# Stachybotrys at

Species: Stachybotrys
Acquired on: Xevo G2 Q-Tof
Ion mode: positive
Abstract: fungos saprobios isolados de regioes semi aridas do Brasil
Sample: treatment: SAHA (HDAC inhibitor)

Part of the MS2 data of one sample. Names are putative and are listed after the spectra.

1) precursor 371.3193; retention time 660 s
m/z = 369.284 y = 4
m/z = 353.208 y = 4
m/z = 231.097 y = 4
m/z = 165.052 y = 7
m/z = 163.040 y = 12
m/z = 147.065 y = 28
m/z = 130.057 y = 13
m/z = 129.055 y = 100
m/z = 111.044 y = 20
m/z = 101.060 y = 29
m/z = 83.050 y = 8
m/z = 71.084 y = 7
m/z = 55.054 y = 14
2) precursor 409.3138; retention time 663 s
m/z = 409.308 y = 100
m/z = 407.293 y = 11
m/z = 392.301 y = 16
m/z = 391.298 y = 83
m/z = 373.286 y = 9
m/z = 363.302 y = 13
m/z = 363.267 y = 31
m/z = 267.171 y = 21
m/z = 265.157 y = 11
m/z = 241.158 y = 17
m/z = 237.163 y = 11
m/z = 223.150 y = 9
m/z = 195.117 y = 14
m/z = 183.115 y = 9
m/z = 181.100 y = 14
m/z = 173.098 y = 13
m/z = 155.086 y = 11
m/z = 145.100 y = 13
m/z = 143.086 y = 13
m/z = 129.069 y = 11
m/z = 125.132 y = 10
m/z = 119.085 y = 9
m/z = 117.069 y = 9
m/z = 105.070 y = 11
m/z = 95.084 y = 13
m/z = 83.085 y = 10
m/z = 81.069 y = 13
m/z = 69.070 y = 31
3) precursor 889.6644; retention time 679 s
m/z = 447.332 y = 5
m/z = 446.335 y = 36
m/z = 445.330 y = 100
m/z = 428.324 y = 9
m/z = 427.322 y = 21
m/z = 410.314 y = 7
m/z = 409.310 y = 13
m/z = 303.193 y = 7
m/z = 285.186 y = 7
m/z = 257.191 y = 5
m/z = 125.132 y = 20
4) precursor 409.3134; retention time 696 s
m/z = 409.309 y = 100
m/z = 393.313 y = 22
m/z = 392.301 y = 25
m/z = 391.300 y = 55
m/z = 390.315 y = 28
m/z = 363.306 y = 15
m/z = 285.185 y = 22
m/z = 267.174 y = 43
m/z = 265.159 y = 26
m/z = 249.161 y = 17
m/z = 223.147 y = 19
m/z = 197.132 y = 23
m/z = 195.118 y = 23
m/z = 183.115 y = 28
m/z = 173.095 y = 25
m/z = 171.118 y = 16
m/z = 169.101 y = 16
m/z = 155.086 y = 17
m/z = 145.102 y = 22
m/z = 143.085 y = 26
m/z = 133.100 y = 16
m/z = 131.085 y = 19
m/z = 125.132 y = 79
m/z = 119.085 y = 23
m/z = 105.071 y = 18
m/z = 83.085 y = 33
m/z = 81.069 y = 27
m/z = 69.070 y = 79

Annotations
1 (371.3193): C22H42O4, [M+H]+: Di(2-ethylhexyl) adipate or an isomer (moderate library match). CCCCC(CC)COC(=O)CCCCC(=O)OCC(CC)CCCC.
Peak assignments: 147.065 = C6H11O4+; 129.055 = C6H9O3+; 111.044 = C6H7O2+; 101.060 = C5H9O2+; 83.050 = C5H7O+; 71.084 = C5H11+; 55.054 = C4H7+
2 (409.3138): Ion formula C28H41O2+; adduct and structure open.
Peak assignments: 409.308 = precursor; 391.298 = C28H39O+ (loss of H2O); 373.286 = C28H37+ (loss of 2 H2O); 363.302 = C27H39+ (loss of CH2O2); 363.267 = C26H35O+ (loss of C2H6O); 265.157 = C19H21O+; 241.158 = C17H21O+; 237.163 = C18H21+; 195.117 = C15H15+; 181.100 = C14H13+; 155.086 = C12H11+; 145.100 = C11H13+; 143.086 = C11H11+; 129.069 = C10H9+; 125.132 = C9H17+; 119.085 = C9H11+; 117.069 = C9H9+; 105.070 = C8H9+; 95.084 = C7H11+; 83.085 = C6H11+; 81.069 = C6H9+; 69.070 = C5H9+
Structure candidates, most likely first: Ganodermaside B, CC(C)C(C)C=CC(C)C1CC(O)C2=C3C=CC4=CC(=O)CCC4(C)C3CCC21C as [M+H]+ (0.06); 3beta,5alpha,9alpha-trihydroxyergosta-7,22-dien-6-one, CC(C)C(C)C=CC(C)C1CCC2C3=CC(=O)C4(O)CC(O)CCC4(C)C3(O)CCC21C as [M+H-2H2O]+ (0.05); something else (0.89)
3 (889.6644): Ion formula C56H89O8+; adduct and structure open.
Peak assignments: 445.330 = C28H45O4+; 427.322 = C28H43O3+; 409.310 = C28H41O2+; 303.193 = C19H27O3+; 285.186 = C19H25O2+; 257.191 = C18H25O+; 125.132 = C9H17+
4 (409.3134): Ion formula probably C28H41O2+.
Peak assignments: 409.309 = precursor; 391.300 = C28H39O+ (loss of H2O); 363.306 = C27H39+ (loss of CH2O2); 285.185 = C19H25O2+; 267.174 = C19H23O+; 265.159 = C19H21O+; 223.147 = C17H19+; 197.132 = C15H17+; 195.118 = C15H15+; 173.095 = C12H13O+; 169.101 = C13H13+; 155.086 = C12H11+; 145.102 = C11H13+; 143.085 = C11H11+; 131.085 = C10H11+; 125.132 = C9H17+; 119.085 = C9H11+; 105.071 = C8H9+; 83.085 = C6H11+; 81.069 = C6H9+; 69.070 = C5H9+
